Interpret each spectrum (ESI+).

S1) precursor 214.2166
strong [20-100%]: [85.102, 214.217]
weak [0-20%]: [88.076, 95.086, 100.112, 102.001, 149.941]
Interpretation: The ion is C13H28NO+. Elutes at 608 s.

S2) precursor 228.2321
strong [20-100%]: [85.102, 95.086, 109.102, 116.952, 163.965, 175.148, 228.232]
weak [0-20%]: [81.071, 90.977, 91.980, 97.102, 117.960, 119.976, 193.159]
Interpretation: The ion is C14H30NO+. Elutes at 617 s.

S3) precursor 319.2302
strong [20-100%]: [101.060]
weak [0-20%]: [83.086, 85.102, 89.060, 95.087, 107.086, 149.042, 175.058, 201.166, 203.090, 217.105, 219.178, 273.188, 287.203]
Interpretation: C17H35O3S+; most likely C17H34O3S as [M+H]+. No structure assigned. Likely class: Fatty Acyls. Elutes at 644 s.
Possible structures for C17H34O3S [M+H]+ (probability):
methyl 3-dodecylsulfinylbutanoate, CCCCCCCCCCCCS(=O)C(C)CC(=O)OC 0.18
methyl 3-dodecylsulfinyl-2-methylpropanoate, CCCCCCCCCCCCS(=O)CC(C)C(=O)OC 0.13
not listed 0.69

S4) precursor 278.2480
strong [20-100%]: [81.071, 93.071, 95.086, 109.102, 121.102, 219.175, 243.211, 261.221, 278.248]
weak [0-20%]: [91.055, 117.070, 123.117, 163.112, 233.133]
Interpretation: The ion is C18H32NO+. Elutes at 635 s.

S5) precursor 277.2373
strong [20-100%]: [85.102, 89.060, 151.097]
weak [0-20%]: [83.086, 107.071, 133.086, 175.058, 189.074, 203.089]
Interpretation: The ion is C15H33O4+. Likely class: Organooxygen compounds. Elutes at 601 s.

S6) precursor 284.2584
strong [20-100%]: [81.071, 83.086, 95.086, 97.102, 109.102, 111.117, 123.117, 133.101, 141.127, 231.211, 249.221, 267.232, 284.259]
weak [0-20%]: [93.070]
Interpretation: The ion is C17H34NO2+. Elutes at 615 s.

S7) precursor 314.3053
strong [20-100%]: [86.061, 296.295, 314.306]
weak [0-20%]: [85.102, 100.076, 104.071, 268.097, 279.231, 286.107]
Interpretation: C19H40NO2+; most likely C19H39NO2 as [M+H]+. No structure assigned. Elutes at 587 s.

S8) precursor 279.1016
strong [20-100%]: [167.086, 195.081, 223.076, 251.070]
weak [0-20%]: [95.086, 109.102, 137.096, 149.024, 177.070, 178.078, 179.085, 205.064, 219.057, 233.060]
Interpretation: The ion is C18H15O3+. Elutes at 613 s.

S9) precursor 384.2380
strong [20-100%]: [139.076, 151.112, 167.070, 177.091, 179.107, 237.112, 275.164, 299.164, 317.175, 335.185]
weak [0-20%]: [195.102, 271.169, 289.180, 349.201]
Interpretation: C20H34NO6+; most likely C20H30O6 as [M+NH4]+. No structure assigned. Elutes at 589 s.

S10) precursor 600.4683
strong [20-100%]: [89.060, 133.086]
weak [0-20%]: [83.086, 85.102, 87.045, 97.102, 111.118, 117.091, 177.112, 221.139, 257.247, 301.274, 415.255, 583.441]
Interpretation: C30H66NO10+; most likely C30H62O10 as [M+NH4]+. No structure assigned. Likely class: Organooxygen compounds. Elutes at 648 s.
Possible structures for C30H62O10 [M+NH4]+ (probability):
CCCCCCCCCCOCC(C)OCC(C)OCCOCCOCCOCCOCCOCCOCCO 0.51
Polidocanol, CCCCCCCCCCCCOCCOCCOCCOCCOCCOCCOCCOCCOCCO 0.03
not listed 0.46

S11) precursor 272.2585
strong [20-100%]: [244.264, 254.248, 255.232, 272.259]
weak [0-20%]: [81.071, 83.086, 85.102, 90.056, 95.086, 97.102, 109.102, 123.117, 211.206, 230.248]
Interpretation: Tentative: Myristoyl Ethanolamide (C16H33NO2, [M+H]+), C(CCCCCC)CCCCCCC(=O)NCCO, or a close isomer. In shorthand, NAE 14:0. The spectrum does not place double bonds or branches. Belongs to Organic nitrogen compounds > Organonitrogen compounds. Elutes at 627 s.

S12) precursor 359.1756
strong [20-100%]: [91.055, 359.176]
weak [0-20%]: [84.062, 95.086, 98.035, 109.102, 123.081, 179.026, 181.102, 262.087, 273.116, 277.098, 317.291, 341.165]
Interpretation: C23H23N2O2+; most likely C23H22N2O2 as [M+H]+. No structure assigned. Elutes at 643 s.

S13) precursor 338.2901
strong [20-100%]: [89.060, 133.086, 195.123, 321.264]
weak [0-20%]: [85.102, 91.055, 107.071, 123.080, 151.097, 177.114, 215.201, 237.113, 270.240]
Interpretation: C17H40NO5+; most likely C17H36O5 as [M+NH4]+. No structure assigned. Likely class: Organooxygen compounds. Elutes at 602 s.
Possible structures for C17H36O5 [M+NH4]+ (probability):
2-[2-[2-(2-nonoxyethoxy)ethoxy]ethoxy]ethanol, CCCCCCCCCOCCOCCOCCOCCO 0.34
2-[2-[2-[2-(7-methyloctoxy)ethoxy]ethoxy]ethoxy]ethanol, CC(C)CCCCCCOCCOCCOCCOCCO 0.06
not listed 0.60

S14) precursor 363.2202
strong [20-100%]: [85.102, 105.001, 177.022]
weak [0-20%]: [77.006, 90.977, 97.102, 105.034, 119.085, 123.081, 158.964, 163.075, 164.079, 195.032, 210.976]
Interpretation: C18H35O5S+; most likely C18H34O5S as [M+H]+. No structure assigned. Likely class: Carboxylic acids and derivatives. Elutes at 626 s.
Possible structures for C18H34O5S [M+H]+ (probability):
CCCCCCCCCCCCOC(=O)CCS(=O)CCC(=O)O (in silico) 0.12
not listed 0.88

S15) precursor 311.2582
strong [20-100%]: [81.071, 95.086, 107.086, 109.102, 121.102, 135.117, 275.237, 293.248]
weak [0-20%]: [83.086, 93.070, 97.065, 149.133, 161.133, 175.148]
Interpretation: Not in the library, but it fragments like FA 20:2 offset by +1.9793 = +O -CH2. So [M+H]+ of C19H34O3. Treat the relationship as a lead only. Elutes at 642 s.

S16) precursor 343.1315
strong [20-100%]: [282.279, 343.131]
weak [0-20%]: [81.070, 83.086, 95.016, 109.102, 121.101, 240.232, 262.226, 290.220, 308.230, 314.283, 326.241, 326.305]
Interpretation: No confident match or formula. Elutes at 597 s.

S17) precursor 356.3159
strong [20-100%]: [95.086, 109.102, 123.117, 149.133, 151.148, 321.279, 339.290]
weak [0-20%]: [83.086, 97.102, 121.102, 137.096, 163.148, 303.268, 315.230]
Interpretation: C21H42NO3+; most likely C21H38O3 as [M+NH4]+. No structure assigned. Elutes at 645 s.

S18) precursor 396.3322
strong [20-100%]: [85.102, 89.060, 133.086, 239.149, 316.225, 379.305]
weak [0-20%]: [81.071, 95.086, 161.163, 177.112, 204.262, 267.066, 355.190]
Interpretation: C20H46NO6+; most likely C20H42O6 as [M+NH4]+. No structure assigned. Likely class: Organooxygen compounds. Elutes at 621 s.
Possible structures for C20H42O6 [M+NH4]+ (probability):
2-[2-[2-[2-(2-decoxyethoxy)ethoxy]ethoxy]ethoxy]ethanol, CCCCCCCCCCOCCOCCOCCOCCOCCO 0.52
CCCCC(C)CCCCOCCOCCOCCOCCOCCO 0.06
CCCCCCC(C)CCOCCOCCOCCOCCOCCO 0.05
CC(C)CCCCCCCOCCOCCOCCOCCOCCO 0.04
CCCCCC(C)CCCOCCOCCOCCOCCOCCO 0.04
not listed 0.29

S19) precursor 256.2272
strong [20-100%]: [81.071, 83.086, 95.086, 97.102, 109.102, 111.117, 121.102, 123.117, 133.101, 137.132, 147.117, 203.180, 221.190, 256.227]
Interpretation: The ion is C15H30NO2+. Elutes at 609 s.

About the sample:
Instrument: Q Exactive
Run type: blank
Title: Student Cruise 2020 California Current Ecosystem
